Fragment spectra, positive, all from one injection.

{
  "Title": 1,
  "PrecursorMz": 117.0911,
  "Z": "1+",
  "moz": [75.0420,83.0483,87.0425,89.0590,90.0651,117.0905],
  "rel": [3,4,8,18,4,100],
  "assignment": ["","C5H7O+ (loss of CH6O)","","C4H9O2+ (loss of C2H4)","","C6H13O2+ (precursor)"]
}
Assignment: Composition C6H13O2+; not identified further. Eluted at 3.7 min.
Ranked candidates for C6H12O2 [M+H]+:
0.14 ethyl butanoate, CCCC(=O)OCC
0.11 Ethyl isobutyrate, CCOC(=O)C(C)C
0.06 Butyl acetate, CCCCOC(C)=O
0.69 not listed

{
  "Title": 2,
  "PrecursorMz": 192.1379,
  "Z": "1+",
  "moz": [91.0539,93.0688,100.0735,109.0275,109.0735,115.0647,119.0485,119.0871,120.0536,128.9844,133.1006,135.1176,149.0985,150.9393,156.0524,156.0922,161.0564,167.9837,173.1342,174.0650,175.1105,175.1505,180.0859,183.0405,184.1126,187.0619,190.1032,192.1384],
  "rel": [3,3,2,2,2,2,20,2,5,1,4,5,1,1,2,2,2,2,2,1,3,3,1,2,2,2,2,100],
  "assignment": ["C7H7+ (loss of C5H11NO)","C7H9+ (loss of C5H9NO)","","","","","C8H7O+ (loss of C4H11N)","","","","C10H13+ (loss of C2H5NO)","C10H15+ (loss of C2H3NO)","","","","C12H12+•","","","","","C12H15O+ (loss of NH3)","","","","","","","C12H18NO+ (precursor)"]
}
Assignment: Composition C12H18NO+; not identified further. Eluted at 4.5 min.

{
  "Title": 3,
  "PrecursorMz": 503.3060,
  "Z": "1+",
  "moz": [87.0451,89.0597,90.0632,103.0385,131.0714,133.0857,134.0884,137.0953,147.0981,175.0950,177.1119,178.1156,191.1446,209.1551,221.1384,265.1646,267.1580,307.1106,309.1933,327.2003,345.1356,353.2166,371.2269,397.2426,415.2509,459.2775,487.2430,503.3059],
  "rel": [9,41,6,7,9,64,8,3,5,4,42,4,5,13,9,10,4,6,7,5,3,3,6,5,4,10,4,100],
  "assignment": ["C4H7O2+","C4H9O2+","","C4H7O3+","C6H11O3+","C6H13O3+","","C9H13O+","","C8H15O4+","C8H17O4+","","","C13H21O2+","C10H21O5+","C12H25O6+","C15H23O4+","","","C14H31O8+ (loss of C8H16O4)","","C16H33O8+ (loss of C6H14O4)","C16H35O9+ (loss of C6H12O3)","C18H37O9+ (loss of C4H10O3)","C18H39O10+ (loss of C4H8O2)","C20H43O11+ (loss of C2H4O)","","C22H47O12+ (precursor)"]
}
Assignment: [M+H]+ of C22H46O12: undecaethylene glycol, OCCOCCOCCOCCOCCOCCOCCOCCOCCOCCOCCO. Likely class: Organooxygen compounds. Eluted at 3.2 min.
Ranked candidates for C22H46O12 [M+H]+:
0.92 undecaethylene glycol, OCCOCCOCCOCCOCCOCCOCCOCCOCCOCCOCCO
0.08 not listed

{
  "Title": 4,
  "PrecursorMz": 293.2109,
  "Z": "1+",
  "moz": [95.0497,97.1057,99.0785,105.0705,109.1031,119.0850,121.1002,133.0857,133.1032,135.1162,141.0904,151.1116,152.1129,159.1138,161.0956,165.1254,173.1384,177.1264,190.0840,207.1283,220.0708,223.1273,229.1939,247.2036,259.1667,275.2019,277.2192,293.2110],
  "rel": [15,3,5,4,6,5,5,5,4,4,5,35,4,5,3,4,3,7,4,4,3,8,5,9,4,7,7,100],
  "assignment": ["C6H7O+ (loss of C12H22O2)","","","C8H9+ (loss of C10H20O3)","","C9H11+ (loss of C9H18O3)","C9H13+ (loss of C9H16O3)","","","C10H15+ (loss of C8H14O3)","C8H13O2+ (loss of C10H16O)","C10H15O+ (loss of C8H14O2)","","","C11H13O+ (loss of C7H16O2)","","","C12H17O+ (loss of C6H12O2)","","","","","C17H25+ (loss of CH2O2 + H2O)","C17H27O+ (loss of CH2O2)","","C18H27O2+ (loss of H2O)","","C18H29O3+ (precursor)"]
}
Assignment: Composition C18H29O3+; not identified further. Eluted at 5.9 min.

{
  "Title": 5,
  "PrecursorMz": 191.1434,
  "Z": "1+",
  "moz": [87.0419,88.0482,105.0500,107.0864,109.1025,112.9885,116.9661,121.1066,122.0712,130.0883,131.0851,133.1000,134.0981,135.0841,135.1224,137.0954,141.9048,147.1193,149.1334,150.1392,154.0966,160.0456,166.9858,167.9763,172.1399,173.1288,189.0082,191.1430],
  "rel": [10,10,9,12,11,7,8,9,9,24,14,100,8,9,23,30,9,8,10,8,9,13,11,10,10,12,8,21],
  "assignment": ["","","","C8H11+ (loss of C5H8O)","","","","","","","C10H11+ (loss of C3H8O)","C10H13+ (loss of C3H6O)","","","","C9H13O+ (loss of C4H6)","","","C11H17+ (loss of C2H2O)","","","","","","","","","C13H19O+ (precursor)"]
}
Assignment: Composition C13H19O+; not identified further. Eluted at 3.9 min.
Ranked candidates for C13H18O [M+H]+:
0.13 Megastigmatrienone, C=CC=CC1C(C)=CC(=O)CC1(C)C
0.05 4-(2,4,4-trimethylcyclohexa-1,5-dien-1-yl)but-3-en-2-one, CC(=O)C=CC1=C(C)CC(C)(C)C=C1
0.82 not listed

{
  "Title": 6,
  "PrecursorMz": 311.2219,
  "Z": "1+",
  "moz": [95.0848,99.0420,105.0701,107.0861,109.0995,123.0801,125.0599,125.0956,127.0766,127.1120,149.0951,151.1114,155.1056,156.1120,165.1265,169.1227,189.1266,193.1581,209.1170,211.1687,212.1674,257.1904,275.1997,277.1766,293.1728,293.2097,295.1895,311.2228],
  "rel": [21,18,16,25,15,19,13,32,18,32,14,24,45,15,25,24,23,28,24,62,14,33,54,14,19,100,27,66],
  "assignment": ["C7H11+","","C8H9+","C8H11+","","C8H11O+ (loss of C10H20O3)","C7H9O2+ (loss of C11H22O2)","C8H13O+ (loss of C10H18O3)","C7H11O2+ (loss of C11H20O2)","C8H15O+ (loss of C10H16O3)","C10H13O+ (loss of C8H18O3)","C10H15O+ (loss of C8H16O3)","C9H15O2+ (loss of C9H16O2)","","C11H17O+ (loss of C7H14O3)","C10H17O2+ (loss of C8H14O2)","","C13H21O+ (loss of C5H10O3)","C12H17O3+ (loss of C6H14O)","C13H23O2+ (loss of C5H8O2)","","C18H25O+ (loss of 3 H2O)","C18H27O2+ (loss of 2 H2O)","","","C18H29O3+ (loss of H2O)","C17H27O4+ (loss of CH4)","C18H31O4+ (precursor)"]
}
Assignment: Composition C18H31O4+; not identified further. Eluted at 4.1 min.

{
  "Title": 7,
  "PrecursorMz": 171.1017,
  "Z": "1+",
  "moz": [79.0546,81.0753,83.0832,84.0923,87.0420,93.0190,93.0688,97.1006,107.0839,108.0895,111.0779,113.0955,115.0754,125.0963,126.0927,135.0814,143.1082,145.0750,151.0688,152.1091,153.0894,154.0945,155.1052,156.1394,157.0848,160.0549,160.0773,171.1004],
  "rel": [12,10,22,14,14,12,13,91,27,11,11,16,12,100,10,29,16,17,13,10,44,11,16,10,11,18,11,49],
  "assignment": ["C6H7+ (loss of C3H8O3)","","","","","","C7H9+ (loss of C2H6O3)","C7H13+ (loss of C2H2O3)","","","","C7H13O+ (loss of C2H2O2)","C6H11O2+ (loss of C3H4O)","C8H13O+ (loss of CH2O2)","","C9H11O+ (loss of 2 H2O)","","","","","","","","","C8H13O3+ (loss of CH2)","","","C9H15O3+ (precursor)"]
}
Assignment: Composition C9H15O3+; not identified further. Eluted at 3.3 min.

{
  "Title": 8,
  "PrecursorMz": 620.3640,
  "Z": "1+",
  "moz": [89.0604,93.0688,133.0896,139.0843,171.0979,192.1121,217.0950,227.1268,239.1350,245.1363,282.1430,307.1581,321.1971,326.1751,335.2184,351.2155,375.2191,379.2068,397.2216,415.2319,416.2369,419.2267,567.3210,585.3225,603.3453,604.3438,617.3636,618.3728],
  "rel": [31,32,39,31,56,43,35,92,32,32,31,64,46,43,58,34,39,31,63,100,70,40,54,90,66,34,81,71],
  "assignment": ["C4H9O2+","C7H9+","","","","","","C12H19O4+","","C12H21O5+","","C20H21NO2+•","","C20H24NO3+","","C20H31O5+","","","C21H33O7+","C21H35O8+","C21H36O8+•","C20H35O9+","","C30H49O11+ (loss of H2O + NH3)","","C30H52O12+•","",""]
}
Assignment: Composition C30H54NO12+; not identified further. This ion alone may not settle the call. Eluted at 5.6 min.

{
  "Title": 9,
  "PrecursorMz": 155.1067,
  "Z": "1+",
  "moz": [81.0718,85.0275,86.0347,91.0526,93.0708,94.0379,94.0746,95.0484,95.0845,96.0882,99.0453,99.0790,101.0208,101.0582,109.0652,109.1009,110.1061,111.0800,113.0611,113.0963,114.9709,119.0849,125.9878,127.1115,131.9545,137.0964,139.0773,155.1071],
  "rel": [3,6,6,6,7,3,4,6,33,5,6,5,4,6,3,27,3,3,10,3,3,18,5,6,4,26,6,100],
  "assignment": ["","C4H5O2+ (loss of C5H10)","","","C7H9+ (loss of C2H6O2)","","","C6H7O+ (loss of C3H8O)","C7H11+ (loss of C2H4O2)","","","","","","C7H9O+ (loss of C2H6O)","C8H13+ (loss of CH2O2)","","C7H11O+ (loss of C2H4O)","","C7H13O+ (loss of C2H2O)","","C9H11+ (loss of 2 H2O)","","C8H15O+ (loss of CO)","","C9H13O+ (loss of H2O)","","C9H15O2+ (precursor)"]
}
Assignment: Likely formula C9H14O2 ([M+H]+, ion C9H15O2+). Likely class: Lactones. Eluted at 3.8 min.
Ranked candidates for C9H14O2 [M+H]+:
0.17 Octahydrocoumarin, trans-(-)-, O=C1CCC2CCCCC2O1
0.17 5-pent-1-enyloxolan-2-one, CCCC=CC1CCC(=O)O1
0.05 5-(3-methylbut-1-enyl)oxolan-2-one, CC(C)C=CC1CCC(=O)O1
0.03 5-(2,2-dimethylcyclopropyl)oxolan-2-one, CC1(C)CC1C1CCC(=O)O1
0.58 not listed

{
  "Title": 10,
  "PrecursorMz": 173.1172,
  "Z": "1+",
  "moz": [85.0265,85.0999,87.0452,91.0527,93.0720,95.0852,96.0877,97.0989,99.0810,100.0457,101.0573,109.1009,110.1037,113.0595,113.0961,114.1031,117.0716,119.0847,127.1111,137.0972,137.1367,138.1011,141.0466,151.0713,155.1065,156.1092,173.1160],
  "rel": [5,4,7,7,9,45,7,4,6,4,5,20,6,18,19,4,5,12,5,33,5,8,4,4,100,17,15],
  "assignment": ["","C6H13+ (loss of C3H4O3)","C4H7O2+ (loss of C5H10O)","","","C7H11+ (loss of C2H6O3)","","","C6H11O+ (loss of C3H6O2)","","","C8H13+ (loss of CH2O2 + H2O)","","C6H9O2+ (loss of C3H8O)","C7H13O+ (loss of C2H4O2)","","","C9H11+ (loss of 3 H2O)","C8H15O+ (loss of CH2O2)","C9H13O+ (loss of 2 H2O)","","","","","C9H15O2+ (loss of H2O)","","C9H17O3+ (precursor)"]
}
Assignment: Likely formula C9H16O3 ([M+H]+, ion C9H17O3+). Eluted at 3.8 min.
Ranked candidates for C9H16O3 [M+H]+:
0.20 4-oxononanoic acid, CCCCCC(=O)CCC(=O)O
0.06 6-(2-hydroxybutyl)oxan-2-one, CCC(O)CC1CCCC(=O)O1
0.74 not listed

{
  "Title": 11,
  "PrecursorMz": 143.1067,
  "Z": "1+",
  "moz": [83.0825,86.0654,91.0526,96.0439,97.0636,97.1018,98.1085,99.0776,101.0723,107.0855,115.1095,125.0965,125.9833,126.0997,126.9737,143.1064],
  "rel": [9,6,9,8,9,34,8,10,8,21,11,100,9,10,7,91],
  "assignment": ["","","","","C6H9O+ (loss of C2H6O)","C7H13+ (loss of CH2O2)","","","","C8H11+ (loss of 2 H2O)","","C8H13O+ (loss of H2O)","","","","C8H15O2+ (precursor)"]
}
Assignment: Likely formula C8H14O2 ([M+H]+, ion C8H15O2+). Likely class: Lactones. Eluted at 3.6 min.
Ranked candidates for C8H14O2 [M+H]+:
0.20 CCCC1CCCC(=O)O1
0.12 gamma-Octanolactone, CCCCC1CCC(=O)O1
0.68 not listed

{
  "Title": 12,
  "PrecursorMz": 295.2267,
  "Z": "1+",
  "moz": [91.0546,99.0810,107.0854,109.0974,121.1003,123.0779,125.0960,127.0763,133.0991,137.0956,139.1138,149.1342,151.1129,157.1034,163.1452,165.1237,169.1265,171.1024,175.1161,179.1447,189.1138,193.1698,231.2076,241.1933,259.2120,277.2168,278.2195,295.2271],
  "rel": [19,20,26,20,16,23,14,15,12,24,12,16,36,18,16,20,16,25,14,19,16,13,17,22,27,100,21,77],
  "assignment": ["C7H7+","C6H11O+ (loss of C12H20O2)","C8H11+ (loss of C10H20O3)","","C9H13+ (loss of C9H18O3)","","C8H13O+ (loss of C10H18O2)","C7H11O2+ (loss of C11H20O)","","C9H13O+ (loss of C9H18O2)","","","C10H15O+ (loss of C8H16O2)","","","","","C9H15O3+ (loss of C9H16)","","","","","","C18H25+ (loss of 3 H2O)","","C18H29O2+ (loss of H2O)","","C18H31O3+ (precursor)"]
}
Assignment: Composition C18H31O3+; not identified further. Eluted at 4.5 min.

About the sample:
Source given for the study: environmental samples
Acquired on: maXis
Setting: houses along an urbanization gradient, Amazon
Material: house surface swab
Study: Amazon urbanization - housing analysis
